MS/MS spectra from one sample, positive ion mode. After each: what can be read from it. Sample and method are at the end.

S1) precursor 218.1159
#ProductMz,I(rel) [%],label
88.0751,8,C4H10NO+
103.0534,7,C8H7+
107.0482,3,
131.0481,100,C9H7O+
147.0428,4,
151.0855,5,
176.0807,2,
200.1045,8,C13H14NO+
218.1143,80,C13H16NO2+ precursor
Interpretation: Composition C13H16NO2+; not identified further. Confidence 1.00. Eluted at 155 s.

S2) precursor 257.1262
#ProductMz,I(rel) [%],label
84.0803,2,C5H10N+
86.0958,3,C5H12N+
91.0537,1,C7H7+
105.0690,1,C8H9+
109.0751,1,
110.0592,1,
112.0748,1,
118.0642,1,
123.0906,1,
125.0699,1,
131.0481,1,C9H7O+
133.0750,1,C8H9N2+
146.0589,3,C9H8NO+
146.1166,1,
151.0854,1,C8H11N2O+
161.0698,4,C9H9N2O+
163.0854,1,
179.0801,22,C9H11N2O2+
197.1062,1,
198.0897,1,
198.1292,1,
211.0852,1,
211.1216,1,C14H15N2+
212.1032,1,
229.1309,1,C14H17N2O+
239.0804,1,
239.1153,3,C15H15N2O+
239.1548,1,
240.1336,1,
241.0955,1,
242.1026,3,C14H14N2O2+•
257.1267,100,C15H17N2O2+ precursor
Interpretation: Composition C15H17N2O2+; not identified further. Confidence 1.00. Eluted at 153 s.

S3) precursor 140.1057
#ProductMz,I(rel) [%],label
81.0694,4,C6H9+
84.0438,18,C4H6NO+
84.0802,1,C5H10N+
93.0691,1,
95.0847,18,C7H11+
96.0437,1,
97.0515,1,
97.1004,3,C7H13+
98.0592,10,C5H8NO+
98.0956,7,C6H12N+
105.0690,1,
112.0748,1,C6H10NO+
112.1112,1,C7H14N+
122.0954,3,C8H12N+
123.0794,8,C8H11O+
140.1057,100,C8H14NO+ precursor
Interpretation: Composition C8H14NO+; not identified further. Confidence 1.00. Eluted at 148 s.

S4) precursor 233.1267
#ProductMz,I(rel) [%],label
113.0700,21,C5H9N2O+
114.0540,1,
120.0798,5,C8H10N+
125.0699,1,
146.0587,1,
159.1029,2,
162.0900,1,
172.1107,2,C12H14N+
174.0899,1,
186.0902,1,
187.0859,1,
188.1048,1,
191.1156,1,
205.1319,1,
215.1164,39,C13H15N2O+
233.1266,100,C13H17N2O2+ precursor
Interpretation: C13H17N2O2+; most likely C13H16N2O2 as [M+H]+. No structure assigned. Confidence 0.73. Eluted at 154 s.

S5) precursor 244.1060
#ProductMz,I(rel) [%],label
94.0644,1,C6H8N+
108.0799,1,
118.0640,1,
120.0799,1,
130.0641,3,C9H8N+
131.0721,1,
144.0797,1,
163.1220,1,
171.0902,2,C11H11N2+
187.0850,22,C11H11N2O+
199.0849,29,C12H11N2O+
216.1197,1,
217.1324,1,
227.0798,6,C13H11N2O2+
227.1532,1,
244.1063,100,C13H14N3O2+ precursor
Interpretation: C13H14N3O2+; most likely C13H13N3O2 as [M+H]+. No structure assigned. Confidence 0.76. Eluted at 154 s.

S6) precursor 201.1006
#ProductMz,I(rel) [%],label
80.0489,1,
81.0693,1,
83.0597,1,C4H7N2+
86.0958,1,
91.0536,3,C7H7+
94.0641,1,
95.0596,9,C5H7N2+
105.0691,6,C8H9+
106.0640,1,
110.0467,1,
123.0543,24,C6H7N2O+
129.0683,1,
130.0636,1,
132.0791,1,
134.0589,1,C8H8NO+
141.0648,1,
142.0639,1,
145.0745,1,C9H9N2+
156.0795,3,C11H10N+
158.0825,1,
158.0948,2,C11H12N+
159.0903,2,C10H11N2+
160.0745,2,C10H10NO+
170.0586,3,C11H8NO+
172.0979,1,
173.0694,1,
173.1055,4,C11H13N2+
174.0898,2,C11H12NO+
183.0903,2,C12H11N2+
184.0740,3,C12H10NO+
184.1106,1,
186.0771,1,
186.1136,1,
201.1003,100,C12H13N2O+ precursor
Interpretation: Composition C12H13N2O+; not identified further. Confidence 0.99. Eluted at 159 s.

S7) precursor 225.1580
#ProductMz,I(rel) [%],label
84.0438,5,C4H6NO+
86.0958,12,C5H12N+
97.0640,3,
100.0385,2,
110.0592,3,
112.0385,11,C5H6NO2+
112.0748,100,C6H10NO+
127.0855,3,
130.0488,5,
134.0464,2,
140.0332,5,
140.0694,36,C7H10NO2+
179.1159,3,
207.1479,3,
225.1583,5,C12H21N2O2+ precursor
Interpretation: Composition C12H21N2O2+; not identified further. Confidence 0.99. Eluted at 158 s.

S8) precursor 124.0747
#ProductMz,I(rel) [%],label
79.0538,5,C6H7+
80.0490,1,
81.0568,4,
81.0694,2,C6H9+
82.0646,4,C5H8N+
90.0190,2,
96.0437,4,C5H6NO+
96.0800,38,C6H10N+
106.0642,2,C7H8N+
109.0516,2,
112.0383,1,
124.0748,100,C7H10NO+ precursor
Interpretation: Composition C7H10NO+; not identified further. Confidence 0.99. Eluted at 151 s.

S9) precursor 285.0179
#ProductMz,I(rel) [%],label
86.0958,2,
92.0487,4,C6H6N+ (piece *c1ccc(N)cc1)
108.0435,37,C6H6NO+
110.0591,3,C6H8NO+
130.0155,4,C4H5ClN3+ (piece *Nc1ccc(Cl)nn1)
130.0641,2,
131.0675,3,
156.0101,100,C6H6NO2S+ (piece *S(=O)(=O)c1ccc(N)cc1)
285.0182,16,C10H10ClN4O2S+ precursor
Interpretation: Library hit: Sulfachloropyridazine; C10H9ClN4O2S; [M+H]+; Nc1ccc(S(=O)(=O)Nc2ccc(Cl)nn2)cc1. (Benzene and substituted derivatives). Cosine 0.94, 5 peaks. Eluted at 143 s.

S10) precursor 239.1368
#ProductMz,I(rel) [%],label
139.0854,100,C7H11N2O+
193.1319,4,C11H17N2O+
221.1269,4,
239.1364,84,C12H19N2O3+ precursor
Interpretation: C12H19N2O3+; most likely C12H18N2O3 as [M+H]+. No structure assigned. Confidence 0.87. Eluted at 147 s.

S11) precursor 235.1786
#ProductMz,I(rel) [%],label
88.1115,24,C5H14N+
120.0799,100,C8H10N+
136.0746,3,
138.0905,3,
176.1055,3,
189.1006,5,
190.1210,3,
207.1474,4,C12H19N2O+
217.0959,6,
217.1316,6,
218.1144,3,
218.1522,4,
235.1783,27,C14H23N2O+ precursor
Interpretation: C14H23N2O+; most likely C14H22N2O as [M+H]+. No structure assigned. Class: Carboxylic acids and derivatives. Confidence 0.96. Eluted at 159 s.

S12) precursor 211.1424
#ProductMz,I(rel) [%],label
81.0694,3,
86.0594,15,C4H8NO+
86.0958,4,C5H12N+
98.0593,100,C5H8NO+
114.0541,3,
114.0902,2,
126.0539,29,C6H8NO2+
143.0802,4,C6H11N2O2+
166.1213,5,C10H16NO+
183.1477,8,C10H19N2O+
196.0975,3,
211.1431,23,C11H19N2O2+ precursor
Interpretation: Composition C11H19N2O2+; not identified further. Class: Carboxylic acids and derivatives. Confidence 0.96. Eluted at 154 s.

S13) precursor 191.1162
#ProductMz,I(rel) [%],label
80.0490,4,C5H6N+
82.0647,1,C5H8N+
94.0644,5,C6H8N+
96.0799,1,C6H10N+
101.0589,1,
102.0621,2,
105.0691,2,C8H9+
108.0798,2,C7H10N+
110.0591,3,C6H8NO+
119.0481,2,C8H7O+
120.0797,2,C8H10N+
121.0642,1,C8H9O+
121.0749,2,C7H9N2+
122.0590,1,C7H8NO+
123.0907,1,C7H11N2+
124.0384,2,
124.0747,3,C7H10NO+
132.0796,3,C9H10N+
134.0955,1,C9H12N+
135.0540,1,C7H7N2O+
135.0906,2,C8H11N2+
146.0952,8,C10H12N+
148.1105,3,C10H14N+
149.0699,3,C8H9N2O+
149.1061,5,C9H13N2+
150.0773,2,C8H10N2O+•
150.0901,2,C9H12NO+
163.0849,3,C9H11N2O+
163.1216,7,C10H15N2+
164.1062,1,C10H14NO+
173.0690,3,
173.1064,3,C11H13N2+
174.0899,4,C11H12NO+
174.1262,3,
176.0932,1,
191.1161,100,C11H15N2O+ precursor
Interpretation: Composition C11H15N2O+; not identified further. Confidence 0.94. Eluted at 144 s.

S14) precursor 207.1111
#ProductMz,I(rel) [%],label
83.0484,2,C5H7O+
86.0594,2,C4H8NO+
86.0957,3,C5H12N+
94.0279,5,C5H4NO+
96.0799,2,C6H10N+
98.0592,2,C5H8NO+
105.0691,2,C8H9+
108.0436,2,C6H6NO+
108.0798,3,C7H10N+
109.0750,2,C6H9N2+
112.0747,32,C6H10NO+
114.0540,4,C5H8NO2+
120.0799,2,C8H10N+
124.0744,2,C7H10NO+
126.0539,2,C6H8NO2+
131.0480,2,C9H7O+
132.0514,12,
140.0693,9,C7H10NO2+
148.0742,8,C9H10NO+
151.0853,4,C8H11N2O+
151.1217,2,C9H15N2+
154.0484,2,
161.0695,7,C9H9N2O+
161.1055,3,C10H13N2+
162.0892,3,C10H12NO+
162.1092,2,
164.0567,4,C8H8N2O2+•
165.0643,4,C8H9N2O2+
165.1002,4,C9H13N2O+
175.0850,2,C10H11N2O+
179.0811,2,
179.1161,12,C10H15N2O+
189.0999,9,C11H13N2O+
190.0835,3,
193.0595,3,
207.1107,100,C11H15N2O2+ precursor
Interpretation: Composition C11H15N2O2+; not identified further. Confidence 0.98. Eluted at 145 s.

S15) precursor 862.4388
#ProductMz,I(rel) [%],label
84.0438,15,C4H6NO+
86.0594,12,C4H8NO+
86.0958,13,C5H12N+
98.0592,8,C5H8NO+
101.0701,17,C4H9N2O+
115.0856,34,C5H11N2O+
120.0798,100,C8H10N+
127.0856,8,C6H11N2O+
129.0647,17,C5H9N2O2+
146.0915,13,C5H12N3O2+
155.0807,8,C7H11N2O2+
169.1322,65,C9H17N2O+
171.0752,13,C7H11N2O3+
174.1259,9,C12H16N+
197.1268,80,C10H17N2O2+
198.1217,19,C9H16N3O2+
199.1057,16,C9H15N2O3+
217.1320,89,C13H17N2O+
226.1171,95,C10H16N3O3+
227.1003,24,C10H15N2O4+
240.0961,13,C10H14N3O4+
241.0801,11,C10H13N2O5+
245.1264,89,C14H17N2O2+
257.1218,21,
258.1058,19,C10H16N3O5+
275.1336,10,
326.1830,17,C19H24N3O2+
344.1942,27,C19H26N3O3+
355.1586,49,
372.1847,90,
392.1936,32,C23H26N3O3+
463.2664,21,
491.2612,21,
519.2518,13,C24H35N6O7+
845.4141,8,C43H57N8O10+
862.4398,63,C43H60N9O10+ precursor
Interpretation: C43H60N9O10+; most likely C43H59N9O10 as [M+H]+. No structure assigned. Confidence 0.94. Eluted at 152 s.
Candidates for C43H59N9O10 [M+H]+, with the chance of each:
- CC(C)C(N)C(=O)N1CCCC1C(=O)NC(Cc1ccccc1)C(=O)NC(Cc1ccccc1)C(=O)N1CCCC1C(=O)NC(CCC(N)=O)C(=O)NC(CCC(N)=O)C(=O)O (in silico): 21%
- other: 79%

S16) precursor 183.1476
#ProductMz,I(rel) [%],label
83.0486,4,
85.0641,5,C5H9O+
88.1114,3,
100.0748,42,C5H10NO+
113.9627,5,
131.9730,2,
156.1370,100,C9H18NO+
183.1476,17,C10H19N2O+ precursor
Interpretation: C10H19N2O+; most likely C10H18N2O as [M+H]+. No structure assigned. Confidence 0.95. Eluted at 162 s.

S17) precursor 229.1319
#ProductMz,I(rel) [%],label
91.0535,15,C7H7+
105.0692,1,
117.0692,1,
123.0542,1,C6H7N2O+
132.0798,1,C9H10N+
137.0697,1,C7H9N2O+
138.0777,5,C7H10N2O+•
151.0378,1,
181.0955,1,
184.1109,1,C13H14N+
187.0844,1,
201.0640,1,
201.0997,1,C12H13N2O+
201.1369,2,C13H17N2+
211.0882,1,
212.1077,1,
212.1432,1,
212.1648,1,
229.1317,100,C14H17N2O+ precursor
Interpretation: Composition C14H17N2O+; not identified further. Confidence 0.99. Eluted at 158 s.

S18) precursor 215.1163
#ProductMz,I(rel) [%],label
86.0958,5,
91.0535,39,C7H7+
105.0690,1,
124.0621,4,C6H8N2O+•
132.0798,1,
146.0951,1,
158.0951,1,
170.0955,1,
170.1527,1,
174.0896,1,
187.1214,3,C12H15N2+
198.1263,1,
215.1163,100,C13H15N2O+ precursor
Interpretation: C13H15N2O+; most likely C13H14N2O as [M+H]+. No structure assigned. Confidence 0.74. Eluted at 160 s.

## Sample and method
Source: Homo sapiens
Instrument: Q Exactive
This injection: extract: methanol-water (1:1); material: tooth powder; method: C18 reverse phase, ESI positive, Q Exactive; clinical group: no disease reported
Dataset: phase2 1000 teeth
Keywords: Teeth, Stains
